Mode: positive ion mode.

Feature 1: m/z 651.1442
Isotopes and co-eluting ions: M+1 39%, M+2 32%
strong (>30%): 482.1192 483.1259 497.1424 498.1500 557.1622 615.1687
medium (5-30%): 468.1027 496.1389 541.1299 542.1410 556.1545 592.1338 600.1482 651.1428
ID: Unknown. tR 2.2 min. Collision energy 50.

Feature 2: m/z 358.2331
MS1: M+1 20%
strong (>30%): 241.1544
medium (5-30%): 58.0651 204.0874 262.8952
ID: Composition C17H32N3O5+; not identified further. (p = 0.93). tR 6.1 min. Collision energy 50.
Peaks:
m/z 241.1544 C12H21N2O3+
m/z 204.0874 C8H14NO5+
m/z 58.0651 C3H8N+

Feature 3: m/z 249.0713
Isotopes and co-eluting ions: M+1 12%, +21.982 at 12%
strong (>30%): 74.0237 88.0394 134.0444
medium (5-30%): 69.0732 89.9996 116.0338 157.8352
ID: Composition C8H13N2O7+; not identified further. (p = 1.00). tR 13.2 min. Collision energy 50.
Chance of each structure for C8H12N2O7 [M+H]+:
Aspartyl-Aspartate, NC(CC(=O)O)C(=O)NC(CC(=O)O)C(=O)O, p=11%
2-((S)-3-Amino-3-carboxypropanamido)succinic acid, NC(CC(=O)NC(CC(=O)O)C(=O)O)C(=O)O, p=4%
other, p=85%
Peaks:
m/z 134.0444 C4H8NO4+
m/z 116.0338 C4H6NO3+
m/z 88.0394 C3H6NO2+
m/z 74.0237 C2H4NO2+

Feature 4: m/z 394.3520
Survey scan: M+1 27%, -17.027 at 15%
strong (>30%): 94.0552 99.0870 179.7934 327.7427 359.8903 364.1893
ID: Not annotated. tR 6.6 min. Collision energy 50.

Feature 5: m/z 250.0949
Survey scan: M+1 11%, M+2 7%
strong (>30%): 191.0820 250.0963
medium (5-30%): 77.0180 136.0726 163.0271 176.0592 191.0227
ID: Composition C10H17KN3O2+; not identified further. This ion alone may not settle the call. (p = 0.98). tR 10.0 min. Collision energy 50.
Peaks:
m/z 250.0963 C10H17KN3O2+ precursor
m/z 176.0592 C7H11KN3+ (loss of C3H6O2)
m/z 163.0271 C6H8KN2O+ (loss of C4H9NO)

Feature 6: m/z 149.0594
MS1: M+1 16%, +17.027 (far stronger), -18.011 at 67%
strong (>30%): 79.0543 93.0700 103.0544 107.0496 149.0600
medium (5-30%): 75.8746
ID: Composition C9H9O2+; not identified further. (p = 1.00). tR 4.9 min. Collision energy 50.
Peaks:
m/z 149.0600 C9H9O2+ precursor
m/z 107.0496 C7H7O+ (loss of C2H2O)
m/z 103.0544 C8H7+ (loss of CH2O2)
m/z 93.0700 C7H9+ (loss of C2O2)
m/z 79.0543 C6H7+ (loss of C3H2O2)

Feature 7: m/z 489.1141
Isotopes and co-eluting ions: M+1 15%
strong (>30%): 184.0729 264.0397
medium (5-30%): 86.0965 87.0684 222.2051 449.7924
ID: Composition C14H27N4O11P2+; not identified further. Likely class: Pyrimidine nucleotides. (p = 0.96). tR 13.5 min. Collision energy 50.
Peaks:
m/z 184.0729 C5H15NO4P+
m/z 86.0965 C5H12N+

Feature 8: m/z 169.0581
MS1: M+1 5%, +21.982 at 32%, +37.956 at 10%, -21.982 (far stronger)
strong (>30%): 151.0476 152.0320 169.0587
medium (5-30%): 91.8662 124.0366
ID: Best structure, with high confidence: Glutamine, NC(=O)CCC(N)C(=O)O (C5H10N2O3, [M+Na]+). (p = 0.94). tR 10.0 min. Collision energy 50.
Chance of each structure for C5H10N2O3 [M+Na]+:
Glutamine, NC(=O)CCC(N)C(=O)O, p=94%
other, p=6%
Peaks:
m/z 169.0587 C5H10N2NaO3+ precursor
m/z 152.0320 C5H7NNaO3+ (loss of NH3)
m/z 151.0476 C5H8N2NaO2+ (loss of H2O)
m/z 124.0366 C4H7NNaO2+ (loss of CH3NO)

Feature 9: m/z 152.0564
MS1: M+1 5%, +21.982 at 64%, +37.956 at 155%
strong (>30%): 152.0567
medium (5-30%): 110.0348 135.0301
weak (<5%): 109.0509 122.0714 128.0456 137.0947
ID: Composition C5H6N5O+; not identified further. (p = 1.00). tR 4.9 min. Collision energy 50.
Peaks:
m/z 152.0567 C5H6N5O+ precursor
m/z 135.0301 C5H3N4O+ (loss of NH3)
m/z 110.0348 C4H4N3O+ (loss of CH2N2)
m/z 109.0509 C4H5N4+ (loss of HNCO)

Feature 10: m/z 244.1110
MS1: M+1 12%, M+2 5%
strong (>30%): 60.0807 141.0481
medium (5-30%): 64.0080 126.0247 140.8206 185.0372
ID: Composition C10H18N3O2S+; not identified further. (p = 0.98). tR 6.9 min. Collision energy 50.
Chance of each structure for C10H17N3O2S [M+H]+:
S-methyl-ergothioneine, CSc1ncc(CC(C(=O)[O-])[N+](C)(C)C)[nH]1, p=46%
other, p=54%
Peaks:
m/z 185.0372 C7H9N2O2S+ (loss of C3H9N)
m/z 141.0481 C6H9N2S+
m/z 126.0247 C5H6N2S+•
m/z 60.0807 C3H10N+

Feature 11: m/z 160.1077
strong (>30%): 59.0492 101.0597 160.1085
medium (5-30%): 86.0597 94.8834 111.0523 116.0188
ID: Likely formula C6H13N3O2 ([M+H]+, ion C6H14N3O2+). (p = 0.98). tR 2.0 min. Collision energy 50.
Chance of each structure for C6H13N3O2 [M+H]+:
Guanidinobutyric acid methyl ester, COC(=O)CCCNC(=N)N, p=48%
other, p=52%
Peaks:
m/z 160.1085 C6H14N3O2+ precursor
m/z 101.0597 C5H9O2+ (loss of CH5N3)
m/z 86.0597 C4H8NO+ (loss of C2H6N2O)
m/z 59.0492 C3H7O+

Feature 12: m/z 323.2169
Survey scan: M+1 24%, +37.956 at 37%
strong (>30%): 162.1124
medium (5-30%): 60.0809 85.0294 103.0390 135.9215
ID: Composition C14H31N2O6+; not identified further. (p = 1.00). tR 7.5 min. Collision energy 50.
Peaks:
m/z 162.1124 C7H16NO3+
m/z 103.0390 C4H7O3+
m/z 60.0809 C3H10N+

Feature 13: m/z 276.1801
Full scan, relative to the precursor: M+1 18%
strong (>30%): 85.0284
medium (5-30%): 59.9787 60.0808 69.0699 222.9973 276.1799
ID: CAR 6:0;O, C13H25NO5, [M+H]+; acylcarnitine by its class-specific fragments. tR 3.2 min. Collision energy 50.
Peaks:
m/z 276.1799 C13H26NO5+ precursor
m/z 85.0284 C4H5O2+
m/z 69.0699 C5H9+
m/z 60.0808 C3H10N+

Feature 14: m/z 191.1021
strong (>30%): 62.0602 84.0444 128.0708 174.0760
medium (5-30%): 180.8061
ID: Composition C7H15N2O4+; not identified further. (p = 1.00). tR 9.6 min. Collision energy 50.
Peaks:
m/z 174.0760 C7H12NO4+ (loss of NH3)
m/z 128.0708 C6H10NO2+ (loss of CH5NO2)
m/z 84.0444 C4H6NO+
m/z 62.0602 C2H8NO+

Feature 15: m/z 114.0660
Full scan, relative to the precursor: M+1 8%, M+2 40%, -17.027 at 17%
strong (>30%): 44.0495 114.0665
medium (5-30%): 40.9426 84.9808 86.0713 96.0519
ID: Likely formula C4H7N3O ([M+H]+, ion C4H8N3O+). (p = 0.93). tR 4.2 min. Collision energy 50.
Chance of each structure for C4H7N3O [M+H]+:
Creatinine, CN1CC(=O)NC1=N, p=33%
other, p=67%
Peaks:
m/z 114.0665 C4H8N3O+ precursor
m/z 86.0713 C3H8N3+ (loss of CO)
m/z 44.0495 C2H6N+ (loss of C2H2N2O)

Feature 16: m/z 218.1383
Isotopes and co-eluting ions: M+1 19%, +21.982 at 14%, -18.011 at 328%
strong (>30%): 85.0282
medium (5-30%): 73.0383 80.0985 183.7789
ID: Composition C10H20NO4+; not identified further. (p = 1.00). tR 4.7 min. Collision energy 50.
Peaks:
m/z 85.0282 C4H5O2+

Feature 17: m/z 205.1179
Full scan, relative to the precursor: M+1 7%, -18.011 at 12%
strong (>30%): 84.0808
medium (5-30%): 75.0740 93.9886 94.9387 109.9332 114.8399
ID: Composition C8H17N2O4+; not identified further. (p = 0.97). tR 13.5 min. Collision energy 50.
Chance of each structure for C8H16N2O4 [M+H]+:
CML - carboxymethyl lysine, NC(CCCCNCC(=O)O)C(=O)O, p=29%
other, p=71%
Peaks:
m/z 84.0808 C5H10N+

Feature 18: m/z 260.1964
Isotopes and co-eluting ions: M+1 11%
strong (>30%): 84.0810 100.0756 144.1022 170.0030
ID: Composition C12H26N3O3+; not identified further. Likely class: Carboxylic acids and derivatives. (p = 0.95). tR 12.1 min. Collision energy 50.
Peaks:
m/z 144.1022 C7H14NO2+
m/z 100.0756 C5H10NO+
m/z 84.0810 C5H10N+

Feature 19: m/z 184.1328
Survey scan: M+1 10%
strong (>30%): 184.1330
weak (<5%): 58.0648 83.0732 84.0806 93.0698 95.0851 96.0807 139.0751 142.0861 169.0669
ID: Composition C10H18NO2+; not identified further. (p = 0.98). tR 6.1 min. Collision energy 50.
Peaks:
m/z 184.1330 C10H18NO2+ precursor
m/z 142.0861 C7H12NO2+ (loss of C3H6)
m/z 139.0751 C8H11O2+ (loss of C2H7N)
m/z 96.0807 C6H10N+ (loss of C4H8O2)
m/z 95.0851 C7H11+ (loss of C3H7NO2)
m/z 93.0698 C7H9+ (loss of C3H9NO2)
m/z 84.0806 C5H10N+
m/z 58.0648 C3H8N+

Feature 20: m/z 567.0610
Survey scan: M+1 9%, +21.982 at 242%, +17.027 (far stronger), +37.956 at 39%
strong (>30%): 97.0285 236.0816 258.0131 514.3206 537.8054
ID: Composition C15H25N2O17P2+; not identified further. (p = 0.95). tR 15.3 min. Collision energy 50.
Chance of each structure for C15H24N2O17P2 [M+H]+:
Uridine diphosphate glucose, O=c1nc(O)ccn1C1OC(COP(=O)(O)OP(=O)(O)OC2OC(CO)C(O)C(O)C2O)C(O)C1O, p=30%
O=c1ccn(C2OC(COP(=O)(O)OP(=O)(O)OC3OC(C(O)CO)C(O)C3O)C(O)C2O)c(=O)[nH]1, p=13%
O=CC(O)C(O)C(O)C(CO)OP(=O)(OCC1OC(n2ccc(=O)[nH]c2=O)C(O)C1O)OP(=O)(O)O, p=5%
O=c1ccn(C2OC(C(OP(=O)(O)OP(=O)(O)O)C3OC(CO)C(O)C(O)C3O)C(O)C2O)c(=O)[nH]1, p=4%
O=c1ccn(C2OC(COP(=O)(O)OP(=O)(O)OCC3(O)OC(CO)C(O)C3O)C(O)C2O)c(=O)[nH]1, p=4%
other, p=44%
Peaks:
m/z 258.0131 C2H14NO9P2+
m/z 236.0816 C5H20NO5P2+
m/z 97.0285 C5H5O2+

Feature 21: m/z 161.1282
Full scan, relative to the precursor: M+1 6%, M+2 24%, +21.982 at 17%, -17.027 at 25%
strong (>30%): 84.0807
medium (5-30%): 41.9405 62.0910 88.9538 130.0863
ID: Composition C7H17N2O2+; not identified further. (p = 1.00). tR 12.5 min. Collision energy 50.
Peaks:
m/z 130.0863 C6H12NO2+ (loss of CH5N)
m/z 84.0807 C5H10N+ (loss of C2H7NO2)

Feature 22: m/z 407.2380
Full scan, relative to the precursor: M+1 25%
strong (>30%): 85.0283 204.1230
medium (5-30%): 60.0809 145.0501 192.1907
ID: Composition C18H35N2O8+; not identified further. (p = 1.00). tR 5.1 min. Collision energy 50.
Chance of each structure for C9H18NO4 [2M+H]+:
Acetylcarnitine, CC(=O)OC(CC(=O)O)C[N+](C)(C)C, p=30%
other, p=70%
Peaks:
m/z 204.1230 C9H18NO4+
m/z 145.0501 C6H9O4+
m/z 85.0283 C4H5O2+
m/z 60.0809 C3H10N+

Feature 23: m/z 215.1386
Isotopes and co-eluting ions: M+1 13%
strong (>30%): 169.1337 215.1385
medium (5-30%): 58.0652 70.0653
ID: Composition C10H19N2O3+; not identified further. (p = 0.99). tR 7.4 min. Collision energy 50.
Peaks:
m/z 215.1385 C10H19N2O3+ precursor
m/z 169.1337 C9H17N2O+ (loss of CH2O2)
m/z 70.0653 C4H8N+
m/z 58.0652 C3H8N+

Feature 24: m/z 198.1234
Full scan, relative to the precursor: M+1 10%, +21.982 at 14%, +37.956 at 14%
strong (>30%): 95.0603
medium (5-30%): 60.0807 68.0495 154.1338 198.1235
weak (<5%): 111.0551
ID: Composition C9H16N3O2+; not identified further. (p = 1.00). tR 9.9 min. Collision energy 50.
Peaks:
m/z 198.1235 C9H16N3O2+ precursor
m/z 154.1338 C8H16N3+ (loss of CO2)
m/z 95.0603 C5H7N2+
m/z 68.0495 C4H6N+
m/z 60.0807 C3H10N+

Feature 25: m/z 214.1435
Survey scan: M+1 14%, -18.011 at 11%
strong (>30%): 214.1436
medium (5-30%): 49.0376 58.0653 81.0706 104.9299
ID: Composition C11H20NO3+; not identified further. (p = 0.95). tR 6.4 min. Collision energy 50.
Peaks:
m/z 214.1436 C11H20NO3+ precursor
m/z 81.0706 C6H9+
m/z 58.0653 C3H8N+

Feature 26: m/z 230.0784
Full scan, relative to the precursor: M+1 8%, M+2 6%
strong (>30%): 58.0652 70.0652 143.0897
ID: Composition C8H17KNO4+; not identified further. This ion alone may not settle the call. (p = 0.98). tR 8.0 min. Collision energy 50.
Peaks:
m/z 70.0652 C4H8N+
m/z 58.0652 C3H8N+

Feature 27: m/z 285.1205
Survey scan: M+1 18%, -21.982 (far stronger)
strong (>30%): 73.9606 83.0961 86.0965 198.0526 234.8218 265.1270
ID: Composition C14H18N2NaO3+; not identified further. This ion alone may not settle the call. (p = 0.98). tR 3.3 min. Collision energy 50.
Peaks:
m/z 198.0526 C10H9NNaO2+ (loss of C4H9NO)
m/z 86.0965 C5H12N+

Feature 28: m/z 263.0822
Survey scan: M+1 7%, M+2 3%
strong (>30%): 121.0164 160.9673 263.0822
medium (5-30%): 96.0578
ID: Composition C8H20KN2O3S+; not identified further. This ion alone may not settle the call. (p = 0.93). tR 8.1 min. Collision energy 50.
Peaks:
m/z 263.0822 C8H20KN2O3S+ precursor
m/z 160.9673 C3H6KO3S+
m/z 121.0164 C4H6KN2+

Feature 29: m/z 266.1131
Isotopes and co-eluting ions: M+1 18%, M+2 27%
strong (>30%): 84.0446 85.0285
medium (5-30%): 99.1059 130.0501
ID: Composition C12H16N3O4+; not identified further. (p = 0.93). tR 1.9 min. Collision energy 50.
Chance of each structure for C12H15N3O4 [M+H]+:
NC(=O)c1ccc(NC(=O)CCC(N)C(=O)O)cc1 (in silico), p=10%
other, p=90%
Peaks:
m/z 130.0501 C5H8NO3+
m/z 85.0285 C4H5O2+
m/z 84.0446 C4H6NO+

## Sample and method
Organism: Homo sapiens (uninfected)
MS platform: Thermo Orbitrap Exploris 240
Material: red blood cells
Time: 8 h
Health: uninfected
Treatment: vehicle (DMSO)
Sample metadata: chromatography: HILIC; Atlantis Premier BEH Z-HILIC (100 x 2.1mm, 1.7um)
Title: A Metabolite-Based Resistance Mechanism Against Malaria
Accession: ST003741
